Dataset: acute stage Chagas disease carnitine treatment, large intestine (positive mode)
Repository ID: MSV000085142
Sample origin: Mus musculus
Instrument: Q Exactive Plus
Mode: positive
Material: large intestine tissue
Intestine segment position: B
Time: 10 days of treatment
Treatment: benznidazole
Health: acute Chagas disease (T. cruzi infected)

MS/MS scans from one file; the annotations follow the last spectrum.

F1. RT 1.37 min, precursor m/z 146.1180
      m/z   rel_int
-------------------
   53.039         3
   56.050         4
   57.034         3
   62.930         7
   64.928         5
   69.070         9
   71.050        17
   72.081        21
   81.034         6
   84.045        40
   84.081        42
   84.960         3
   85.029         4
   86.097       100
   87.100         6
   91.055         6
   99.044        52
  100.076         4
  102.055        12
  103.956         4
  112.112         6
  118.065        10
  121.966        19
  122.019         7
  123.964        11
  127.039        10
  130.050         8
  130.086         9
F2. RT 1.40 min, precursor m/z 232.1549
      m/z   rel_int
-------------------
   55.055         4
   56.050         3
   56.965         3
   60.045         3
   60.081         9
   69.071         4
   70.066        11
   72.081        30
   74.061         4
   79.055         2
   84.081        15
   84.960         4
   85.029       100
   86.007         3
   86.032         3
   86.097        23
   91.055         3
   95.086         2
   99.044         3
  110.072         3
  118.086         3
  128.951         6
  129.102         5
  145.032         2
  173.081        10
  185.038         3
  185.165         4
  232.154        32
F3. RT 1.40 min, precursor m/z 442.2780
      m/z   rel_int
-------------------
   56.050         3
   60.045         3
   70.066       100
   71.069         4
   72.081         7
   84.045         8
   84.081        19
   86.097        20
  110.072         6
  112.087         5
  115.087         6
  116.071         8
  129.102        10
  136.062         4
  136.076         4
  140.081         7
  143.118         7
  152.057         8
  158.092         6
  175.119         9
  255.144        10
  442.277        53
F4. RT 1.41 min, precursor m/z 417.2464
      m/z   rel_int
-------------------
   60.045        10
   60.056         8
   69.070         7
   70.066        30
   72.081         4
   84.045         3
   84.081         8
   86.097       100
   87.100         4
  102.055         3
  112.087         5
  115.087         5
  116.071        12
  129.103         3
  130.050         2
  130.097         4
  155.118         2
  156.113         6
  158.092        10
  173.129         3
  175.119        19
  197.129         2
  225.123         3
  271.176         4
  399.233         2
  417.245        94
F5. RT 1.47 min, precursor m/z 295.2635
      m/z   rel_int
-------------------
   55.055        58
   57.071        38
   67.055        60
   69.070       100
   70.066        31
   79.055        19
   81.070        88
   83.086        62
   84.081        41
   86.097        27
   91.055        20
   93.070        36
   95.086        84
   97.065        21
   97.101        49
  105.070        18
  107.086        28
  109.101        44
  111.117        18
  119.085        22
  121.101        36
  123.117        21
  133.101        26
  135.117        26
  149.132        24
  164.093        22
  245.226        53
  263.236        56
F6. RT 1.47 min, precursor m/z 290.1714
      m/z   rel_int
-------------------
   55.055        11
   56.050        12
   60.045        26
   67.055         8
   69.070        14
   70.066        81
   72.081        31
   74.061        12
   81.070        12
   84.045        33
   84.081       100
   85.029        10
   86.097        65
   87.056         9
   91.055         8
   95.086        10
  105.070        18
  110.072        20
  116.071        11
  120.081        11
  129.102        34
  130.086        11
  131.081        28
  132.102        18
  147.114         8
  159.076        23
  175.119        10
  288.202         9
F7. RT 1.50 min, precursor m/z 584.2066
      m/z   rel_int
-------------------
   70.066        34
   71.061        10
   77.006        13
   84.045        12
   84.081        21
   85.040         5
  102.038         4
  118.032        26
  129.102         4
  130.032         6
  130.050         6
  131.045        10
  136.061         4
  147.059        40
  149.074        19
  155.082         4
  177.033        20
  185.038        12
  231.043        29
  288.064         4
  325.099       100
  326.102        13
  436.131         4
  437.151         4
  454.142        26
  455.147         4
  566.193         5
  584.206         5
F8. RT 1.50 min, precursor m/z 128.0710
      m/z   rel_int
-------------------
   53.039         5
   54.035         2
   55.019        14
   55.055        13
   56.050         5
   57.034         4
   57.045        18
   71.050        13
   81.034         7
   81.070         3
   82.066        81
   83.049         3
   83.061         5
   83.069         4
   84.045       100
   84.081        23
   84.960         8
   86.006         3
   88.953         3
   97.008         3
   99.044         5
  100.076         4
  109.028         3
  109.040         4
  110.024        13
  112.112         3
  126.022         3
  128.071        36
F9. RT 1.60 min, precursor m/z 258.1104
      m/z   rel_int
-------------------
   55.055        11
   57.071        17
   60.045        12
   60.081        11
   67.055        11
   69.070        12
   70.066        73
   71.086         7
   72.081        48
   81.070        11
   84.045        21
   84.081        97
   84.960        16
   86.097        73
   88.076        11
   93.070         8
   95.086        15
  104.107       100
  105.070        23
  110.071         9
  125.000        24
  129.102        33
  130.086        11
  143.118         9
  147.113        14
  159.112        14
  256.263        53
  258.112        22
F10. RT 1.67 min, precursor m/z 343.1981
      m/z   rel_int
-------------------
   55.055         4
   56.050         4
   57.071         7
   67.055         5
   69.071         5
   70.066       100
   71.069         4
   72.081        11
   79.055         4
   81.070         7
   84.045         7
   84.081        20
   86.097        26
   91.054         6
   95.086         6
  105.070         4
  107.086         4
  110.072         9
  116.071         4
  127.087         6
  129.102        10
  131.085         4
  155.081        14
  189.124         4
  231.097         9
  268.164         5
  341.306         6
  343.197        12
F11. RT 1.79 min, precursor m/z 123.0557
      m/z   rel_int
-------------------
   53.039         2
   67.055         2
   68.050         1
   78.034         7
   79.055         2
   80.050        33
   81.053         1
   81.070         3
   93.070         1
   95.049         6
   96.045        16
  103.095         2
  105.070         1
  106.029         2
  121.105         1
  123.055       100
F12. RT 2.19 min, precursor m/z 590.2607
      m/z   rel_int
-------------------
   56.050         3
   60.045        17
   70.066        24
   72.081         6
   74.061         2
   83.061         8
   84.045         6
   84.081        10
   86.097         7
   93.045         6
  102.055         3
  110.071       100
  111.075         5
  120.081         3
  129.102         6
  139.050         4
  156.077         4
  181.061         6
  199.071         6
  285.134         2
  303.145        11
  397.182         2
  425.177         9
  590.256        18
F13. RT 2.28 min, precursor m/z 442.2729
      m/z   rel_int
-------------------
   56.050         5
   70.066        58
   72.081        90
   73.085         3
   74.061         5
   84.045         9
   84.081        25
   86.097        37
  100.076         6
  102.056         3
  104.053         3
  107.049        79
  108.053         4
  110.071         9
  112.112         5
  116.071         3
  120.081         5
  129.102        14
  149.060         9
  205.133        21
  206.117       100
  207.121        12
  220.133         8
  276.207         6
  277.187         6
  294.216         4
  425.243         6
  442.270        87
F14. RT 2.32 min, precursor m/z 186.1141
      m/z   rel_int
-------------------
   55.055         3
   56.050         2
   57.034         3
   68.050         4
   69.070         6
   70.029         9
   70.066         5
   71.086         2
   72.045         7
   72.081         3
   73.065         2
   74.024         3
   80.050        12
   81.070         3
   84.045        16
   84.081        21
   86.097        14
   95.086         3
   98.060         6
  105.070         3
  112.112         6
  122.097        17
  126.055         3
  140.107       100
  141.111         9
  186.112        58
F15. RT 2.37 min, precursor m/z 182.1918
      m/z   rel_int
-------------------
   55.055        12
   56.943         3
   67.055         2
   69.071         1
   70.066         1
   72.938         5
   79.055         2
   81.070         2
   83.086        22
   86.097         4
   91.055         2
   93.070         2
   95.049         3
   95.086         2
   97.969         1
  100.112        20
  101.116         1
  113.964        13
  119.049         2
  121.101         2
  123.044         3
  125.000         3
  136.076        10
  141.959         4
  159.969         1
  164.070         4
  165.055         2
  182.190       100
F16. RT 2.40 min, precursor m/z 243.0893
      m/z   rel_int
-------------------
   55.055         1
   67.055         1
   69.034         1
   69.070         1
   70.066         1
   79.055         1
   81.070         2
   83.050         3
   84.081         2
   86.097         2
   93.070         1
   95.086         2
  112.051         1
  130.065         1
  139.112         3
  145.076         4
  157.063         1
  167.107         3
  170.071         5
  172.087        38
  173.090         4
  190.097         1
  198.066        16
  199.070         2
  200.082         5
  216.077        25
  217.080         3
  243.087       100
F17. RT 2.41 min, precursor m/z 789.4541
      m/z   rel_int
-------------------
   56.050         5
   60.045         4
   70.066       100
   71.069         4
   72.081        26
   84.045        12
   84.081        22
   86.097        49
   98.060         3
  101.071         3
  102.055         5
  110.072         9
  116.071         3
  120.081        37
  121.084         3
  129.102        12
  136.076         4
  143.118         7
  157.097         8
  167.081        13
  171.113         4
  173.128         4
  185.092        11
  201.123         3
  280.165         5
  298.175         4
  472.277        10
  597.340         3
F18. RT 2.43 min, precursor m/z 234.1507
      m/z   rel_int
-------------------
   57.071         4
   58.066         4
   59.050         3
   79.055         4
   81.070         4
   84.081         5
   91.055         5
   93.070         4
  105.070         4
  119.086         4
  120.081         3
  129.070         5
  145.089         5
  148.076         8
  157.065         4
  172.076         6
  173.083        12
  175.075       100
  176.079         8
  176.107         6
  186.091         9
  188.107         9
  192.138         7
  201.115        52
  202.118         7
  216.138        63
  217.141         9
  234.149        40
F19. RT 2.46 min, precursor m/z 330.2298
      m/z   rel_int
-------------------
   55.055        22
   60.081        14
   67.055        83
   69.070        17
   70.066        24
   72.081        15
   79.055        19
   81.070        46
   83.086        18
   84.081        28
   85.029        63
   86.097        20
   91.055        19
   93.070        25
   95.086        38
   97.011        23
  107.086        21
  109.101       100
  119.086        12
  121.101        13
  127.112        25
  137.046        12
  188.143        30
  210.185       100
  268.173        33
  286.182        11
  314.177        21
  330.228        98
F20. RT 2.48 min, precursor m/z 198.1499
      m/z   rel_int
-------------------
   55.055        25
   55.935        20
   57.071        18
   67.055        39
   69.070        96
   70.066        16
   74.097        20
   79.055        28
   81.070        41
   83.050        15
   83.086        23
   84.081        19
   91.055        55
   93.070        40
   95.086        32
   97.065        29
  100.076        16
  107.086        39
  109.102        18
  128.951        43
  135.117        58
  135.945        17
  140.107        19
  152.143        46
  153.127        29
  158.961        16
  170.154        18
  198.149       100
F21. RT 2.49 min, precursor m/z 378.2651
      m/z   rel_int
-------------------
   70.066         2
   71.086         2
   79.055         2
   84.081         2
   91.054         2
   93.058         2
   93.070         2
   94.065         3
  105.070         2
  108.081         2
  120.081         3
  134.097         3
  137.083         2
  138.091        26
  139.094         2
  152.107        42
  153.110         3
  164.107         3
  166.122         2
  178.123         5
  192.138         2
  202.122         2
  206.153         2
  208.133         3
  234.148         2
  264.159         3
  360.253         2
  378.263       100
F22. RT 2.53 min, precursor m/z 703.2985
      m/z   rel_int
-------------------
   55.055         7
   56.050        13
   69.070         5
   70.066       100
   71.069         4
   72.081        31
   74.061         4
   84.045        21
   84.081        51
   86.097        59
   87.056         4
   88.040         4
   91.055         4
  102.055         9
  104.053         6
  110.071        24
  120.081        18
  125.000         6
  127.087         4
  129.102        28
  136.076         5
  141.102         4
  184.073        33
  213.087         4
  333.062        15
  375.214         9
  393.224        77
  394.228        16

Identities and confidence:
F1 (146.1180): Composition C7H16NO2+; not identified further. Confidence 0.99.
Peak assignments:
130.086 C6H12NO2+ (loss of CH4)
102.055 C4H8NO2+ (loss of C3H8)
86.097 C5H12N+ (loss of C2H4O2)
84.081 C5H10N+ (loss of C2H6O2)
84.045 C4H6NO+ (loss of C3H10O)
72.081 C4H10N+ (loss of C3H6O2)
71.050 C4H7O+ (loss of C3H9NO)
69.070 C5H9+ (loss of C2H7NO2)
F2 (232.1549): Level 3: CAR 4:0 | C11H21NO4 | [M+H]+. Branching and the place of the chain on the backbone are not determined.
Peak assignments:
232.154 C11H22NO4+ (precursor)
173.081 C8H13O4+ (loss of C3H9N)
86.097 C5H12N+
85.029 C4H5O2+
84.081 C5H10N+
72.081 C4H10N+
70.066 C4H8N+
60.081 C3H10N+
55.055 C4H7+
F3 (442.2780): C19H36N7O5+; most likely C19H35N7O5 as [M+H]+. No structure assigned. Class: Polypeptides. Confidence 0.98.
Peak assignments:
442.277 C19H36N7O5+ (precursor)
255.144 C9H17N7O2+•
175.119 C6H15N4O2+
158.092 C6H12N3O2+
143.118 C7H15N2O+
140.081 C6H10N3O+
129.102 C6H13N2O+
116.071 C5H10NO2+
115.087 C5H11N2O+
112.087 C5H10N3+
110.072 C5H8N3+
86.097 C5H12N+
84.081 C5H10N+
84.045 C4H6NO+
72.081 C4H10N+
70.066 C4H8N+
F4 (417.2464): C17H33N6O6+; most likely C17H32N6O6 as [M+H]+. No structure assigned.
Peak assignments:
417.245 C17H33N6O6+ (precursor)
271.176 C12H23N4O3+
175.119 C6H15N4O2+
158.092 C6H12N3O2+
156.113 C7H14N3O+
116.071 C5H10NO2+
115.087 C5H11N2O+
112.087 C5H10N3+
86.097 C5H12N+
84.081 C5H10N+
72.081 C4H10N+
70.066 C4H8N+
69.070 C5H9+
60.045 C2H6NO+
F5 (295.2635): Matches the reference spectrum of FA 18:1;O methyl ester: C19H36O3, ion [M+H-H2O]+. Only the carbons, unsaturation and extra oxygens of the chain are known.
Peak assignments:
263.236 C18H31O+ (loss of CH4O)
245.226 C18H29+ (loss of CH6O2)
149.132 C11H17+
135.117 C10H15+
133.101 C10H13+
123.117 C9H15+
121.101 C9H13+
119.085 C9H11+
111.117 C8H15+
109.101 C8H13+
107.086 C8H11+
105.070 C8H9+
97.101 C7H13+
97.065 C6H9O+
95.086 C7H11+
93.070 C7H9+
91.055 C7H7+
83.086 C6H11+
81.070 C6H9+
79.055 C6H7+
69.070 C5H9+
67.055 C5H7+
57.071 C4H9+
55.055 C4H7+
F6 (290.1714): C12H24N3O5+; most likely C12H23N3O5 as [M+H]+. No structure assigned.
Peak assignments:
159.076 C6H11N2O3+
147.114 C6H15N2O2+
132.102 C6H14NO2+
131.081 C5H11N2O2+
130.086 C6H12NO2+
129.102 C6H13N2O+
120.081 C8H10N+
116.071 C5H10NO2+
110.072 C5H8N3+
105.070 C8H9+
95.086 C7H11+
91.055 C7H7+
87.056 C3H7N2O+
86.097 C5H12N+
85.029 C4H5O2+
84.081 C5H10N+
84.045 C4H6NO+
81.070 C6H9+
74.061 C3H8NO+
72.081 C4H10N+
70.066 C4H8N+
69.070 C5H9+
67.055 C5H7+
60.045 C2H6NO+
56.050 C3H6N+
55.055 C4H7+
F7 (584.2066): C21H38N5O10S2+; most likely C21H37N5O10S2 as [M+H]+. No structure assigned. Confidence 0.94.
Candidates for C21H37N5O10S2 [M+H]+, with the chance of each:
CC(C)(CO)C(O)C(=O)NCCC(=O)NCCSSCC(NC(=O)CCC(N)C(=O)O)C(=O)NCC(=O)O (in silico) (0.23)
something else (0.77)
Peak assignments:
584.206 C21H38N5O10S2+ (precursor)
185.038 C7H9N2O2S+
177.033 C5H9N2O3S+
149.074 C5H13N2OS+
147.059 C5H11N2OS+
131.045 C4H7N2O3+
130.050 C5H8NO3+
130.032 C5H8NOS+
118.032 C4H8NOS+
85.040 C3H5N2O+
84.081 C5H10N+
84.045 C4H6NO+
77.006 C2H5OS+
71.061 C3H7N2+
70.066 C4H8N+
F8 (128.0710): Composition C6H10NO2+; not identified further.
Peak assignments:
128.071 C6H10NO2+ (precursor)
99.044 C5H7O2+ (loss of CH3N)
84.081 C5H10N+ (loss of CO2)
84.045 C4H6NO+ (loss of C2H4O)
82.066 C5H8N+ (loss of CH2O2)
81.034 C5H5O+ (loss of CH5NO)
71.050 C4H7O+ (loss of C2H3NO)
57.034 C3H5O+ (loss of C3H5NO)
56.050 C3H6N+ (loss of C3H4O2)
55.055 C4H7+ (loss of C2H3NO2)
55.019 C3H3O+ (loss of C3H7NO)
53.039 C4H5+ (loss of C2H5NO2)
F9 (258.1104): Composition C8H21NO6P+; not identified further.
Peak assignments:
258.112 C8H21NO6P+ (precursor)
130.086 C6H12NO2+
125.000 C2H6O4P+
105.070 C8H9+
104.107 C5H14NO+
95.086 C7H11+
93.070 C7H9+
88.076 C4H10NO+
86.097 C5H12N+
84.081 C5H10N+
84.045 C4H6NO+
81.070 C6H9+
72.081 C4H10N+
71.086 C5H11+
70.066 C4H8N+
69.070 C5H9+
67.055 C5H7+
60.081 C3H10N+
60.045 C2H6NO+
57.071 C4H9+
55.055 C4H7+
F10 (343.1981): C15H27N4O5+; most likely C15H26N4O5 as [M+H]+. No structure assigned. Confidence 0.90.
Peak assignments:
343.197 C15H27N4O5+ (precursor)
231.097 C9H15N2O5+
155.081 C7H11N2O2+
129.102 C6H13N2O+
127.087 C6H11N2O+
116.071 C5H10NO2+
110.072 C5H8N3+
107.086 C8H11+
105.070 C8H9+
95.086 C7H11+
91.054 C7H7+
86.097 C5H12N+
84.081 C5H10N+
84.045 C4H6NO+
81.070 C6H9+
79.055 C6H7+
72.081 C4H10N+
70.066 C4H8N+
69.071 C5H9+
67.055 C5H7+
57.071 C4H9+
55.055 C4H7+
F11 (123.0557): [M+H]+ of C6H6N2O. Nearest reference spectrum Nicotinamide, NC(=O)c1cccnc1; the fit is partial, so an isomer is as likely. Alternative with the same formula: Isonicotinamide (NC(=O)c1ccncc1).
Peak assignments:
123.055 C6H7N2O+ (precursor)
106.029 C6H4NO+ (loss of NH3)
96.045 C5H6NO+ (loss of HCN)
80.050 C5H6N+ (loss of HNCO)
78.034 C5H4N+ (loss of CH3NO)
68.050 C4H6N+ (loss of C2HNO)
53.039 C4H5+ (loss of C2H2N2O)
F12 (590.2607): C26H36N7O9+; most likely C26H35N7O9 as [M+H]+. No structure assigned.
Candidates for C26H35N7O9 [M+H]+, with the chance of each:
CC(NC(=O)C(NC(=O)C(N)CC(=O)O)C(C)O)C(=O)NC(Cc1cnc[nH]1)C(=O)NC(Cc1ccccc1)C(=O)O (in silico) (0.04)
CC(NC(=O)C(CCC(=O)O)NC(=O)C(N)CO)C(=O)NC(Cc1cnc[nH]1)C(=O)NC(Cc1ccccc1)C(=O)O (in silico) (0.03)
CC(NC(=O)C(CO)NC(=O)C(N)CCC(=O)O)C(=O)NC(Cc1cnc[nH]1)C(=O)NC(Cc1ccccc1)C(=O)O (in silico) (0.03)
something else (0.90)
Peak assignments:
590.256 C26H36N7O9+ (precursor)
425.177 C17H25N6O7+
199.071 C8H11N2O4+
181.061 C8H9N2O3+
139.050 C6H7N2O2+
129.102 C6H13N2O+
110.071 C5H8N3+
93.045 C5H5N2+
86.097 C5H12N+
84.081 C5H10N+
84.045 C4H6NO+
83.061 C4H7N2+
72.081 C4H10N+
70.066 C4H8N+
60.045 C2H6NO+
F13 (442.2729): C25H36N3O4+; most likely C25H35N3O4 as [M+H]+. No structure assigned.
Candidates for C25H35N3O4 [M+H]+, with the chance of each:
NCCCCN(CCCNC(=O)CCc1ccc(O)cc1)C(=O)CCc1ccc(O)cc1 (in silico) (0.17)
O=C(CCc1ccc(O)cc1)NCCCCNCCCNC(=O)CCc1ccc(O)cc1 (in silico) (0.03)
something else (0.80)
Peak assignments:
442.270 C25H36N3O4+ (precursor)
425.243 C25H33N2O4+ (loss of NH3)
276.207 C16H26N3O+
220.133 C13H18NO2+
206.117 C12H16NO2+
205.133 C12H17N2O+
149.060 C9H9O2+
129.102 C6H13N2O+
120.081 C8H10N+
112.112 C7H14N+
110.071 C5H8N3+
107.049 C7H7O+
100.076 C5H10NO+
86.097 C5H12N+
84.081 C5H10N+
84.045 C4H6NO+
74.061 C3H8NO+
72.081 C4H10N+
70.066 C4H8N+
56.050 C3H6N+
F14 (186.1141): Composition C9H16NO3+; not identified further.
Peak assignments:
186.112 C9H16NO3+ (precursor)
140.107 C8H14NO+ (loss of CH2O2)
122.097 C8H12N+ (loss of CH2O2 + H2O)
112.112 C7H14N+ (loss of C2H2O3)
98.060 C5H8NO+ (loss of C4H8O2)
86.097 C5H12N+
84.081 C5H10N+
84.045 C4H6NO+
80.050 C5H6N+
72.045 C3H6NO+
70.066 C4H8N+
70.029 C3H4NO+
69.070 C5H9+
F15 (182.1918): Composition C12H24N+; not identified further. Confidence 1.00.
Peak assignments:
182.190 C12H24N+ (precursor)
100.112 C6H14N+ (loss of C6H10)
95.086 C7H11+ (loss of C5H13N)
93.070 C7H9+ (loss of C5H15N)
86.097 C5H12N+ (loss of C7H12)
83.086 C6H11+ (loss of C6H13N)
81.070 C6H9+
79.055 C6H7+
70.066 C4H8N+
69.071 C5H9+
67.055 C5H7+
55.055 C4H7+
F16 (243.0893): lumichrome, C12H10N4O2, [M+H]+, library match (level 2). SMILES Cc1cc2nc3nc(O)nc(O)c3nc2cc1C.
Peak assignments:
243.087 C12H11N4O2+ (precursor)
216.077 C11H10N3O2+ (loss of HCN)
200.082 C11H10N3O+ (loss of HNCO)
198.066 C11H8N3O+ (loss of CH3NO)
172.087 C10H10N3+ (loss of C2HNO2)
170.071 C10H8N3+ (loss of C2H3NO2)
145.076 C9H9N2+ (loss of C3H2N2O2)
130.065 C9H8N+
F17 (789.4541): C38H61N8O10+; most likely C38H60N8O10 as [M+H]+. No structure assigned. Confidence 0.94.
Peak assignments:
472.277 C21H38N5O7+
185.092 C8H13N2O3+
167.081 C8H11N2O2+
157.097 C7H13N2O2+
143.118 C7H15N2O+
136.076 C8H10NO+
129.102 C6H13N2O+
120.081 C8H10N+
110.072 C5H8N3+
102.055 C4H8NO2+
86.097 C5H12N+
84.081 C5H10N+
84.045 C4H6NO+
72.081 C4H10N+
70.066 C4H8N+
56.050 C3H6N+
F18 (234.1507): Composition C14H20NO2+; not identified further.
Peak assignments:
234.149 C14H20NO2+ (precursor)
216.138 C14H18NO+ (loss of H2O)
201.115 C13H15NO+•
192.138 C12H18NO+ (loss of C2H2O)
188.107 C12H14NO+ (loss of C2H6O)
186.091 C12H12NO+ (loss of C2H8O)
176.107 C11H14NO+ (loss of C3H6O)
175.075 C11H11O2+ (loss of C3H9N)
173.083 C11H11NO+•
172.076 C11H10NO+ (loss of C3H10O)
157.065 C11H9O+ (loss of C3H11NO)
148.076 C9H10NO+ (loss of C5H10O)
129.070 C10H9+
105.070 C8H9+
93.070 C7H9+
91.055 C7H7+
84.081 C5H10N+
81.070 C6H9+
F19 (330.2298): Composition C17H32NO5+; not identified further.
Peak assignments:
330.228 C17H32NO5+ (precursor)
210.185 C13H24NO+
137.046 C4H9O5+
127.112 C8H15O+
121.101 C9H13+
119.086 C9H11+
109.101 C8H13+
107.086 C8H11+
95.086 C7H11+
93.070 C7H9+
91.055 C7H7+
86.097 C5H12N+
85.029 C4H5O2+
84.081 C5H10N+
83.086 C6H11+
81.070 C6H9+
79.055 C6H7+
72.081 C4H10N+
70.066 C4H8N+
69.070 C5H9+
67.055 C5H7+
60.081 C3H10N+
55.055 C4H7+
F20 (198.1499): Composition C11H20NO2+; not identified further. Confidence 0.96.
Peak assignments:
198.149 C11H20NO2+ (precursor)
170.154 C10H20NO+ (loss of CO)
153.127 C10H17O+ (loss of CH3NO)
152.143 C10H18N+ (loss of CH2O2)
140.107 C8H14NO+ (loss of C3H6O)
135.117 C10H15+ (loss of CH5NO2)
109.102 C8H13+ (loss of C3H7NO2)
107.086 C8H11+ (loss of C3H9NO2)
100.076 C5H10NO+ (loss of C6H10O)
97.065 C6H9O+
95.086 C7H11+
93.070 C7H9+
91.055 C7H7+
84.081 C5H10N+
83.086 C6H11+
83.050 C5H7O+
81.070 C6H9+
79.055 C6H7+
74.097 C4H12N+
70.066 C4H8N+
69.070 C5H9+
67.055 C5H7+
57.071 C4H9+
55.055 C4H7+
F21 (378.2651): Precursor ion composition C22H36NO4+; no structure assigned.
Peak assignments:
378.263 C22H36NO4+ (precursor)
360.253 C22H34NO3+ (loss of H2O)
264.159 C15H22NO3+
234.148 C14H20NO2+
208.133 C12H18NO2+
206.153 C13H20NO+
192.138 C12H18NO+
178.123 C11H16NO+
166.122 C10H16NO+
164.107 C10H14NO+
152.107 C9H14NO+
138.091 C8H12NO+
134.097 C9H12N+
120.081 C8H10N+
108.081 C7H10N+
105.070 C8H9+
94.065 C6H8N+
93.070 C7H9+
91.054 C7H7+
84.081 C5H10N+
79.055 C6H7+
71.086 C5H11+
70.066 C4H8N+
F22 (703.2985): Precursor ion composition C27H52N4O13PS+; no structure assigned.
Peak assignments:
184.073 C5H15NO4P+
136.076 C8H10NO+
129.102 C6H13N2O+
125.000 C2H6O4P+
120.081 C8H10N+
110.071 C5H8N3+
104.053 C4H10NS+
102.055 C4H8NO2+
91.055 C7H7+
86.097 C5H12N+
84.081 C5H10N+
84.045 C4H6NO+
72.081 C4H10N+
70.066 C4H8N+
69.070 C5H9+
56.050 C3H6N+
55.055 C4H7+
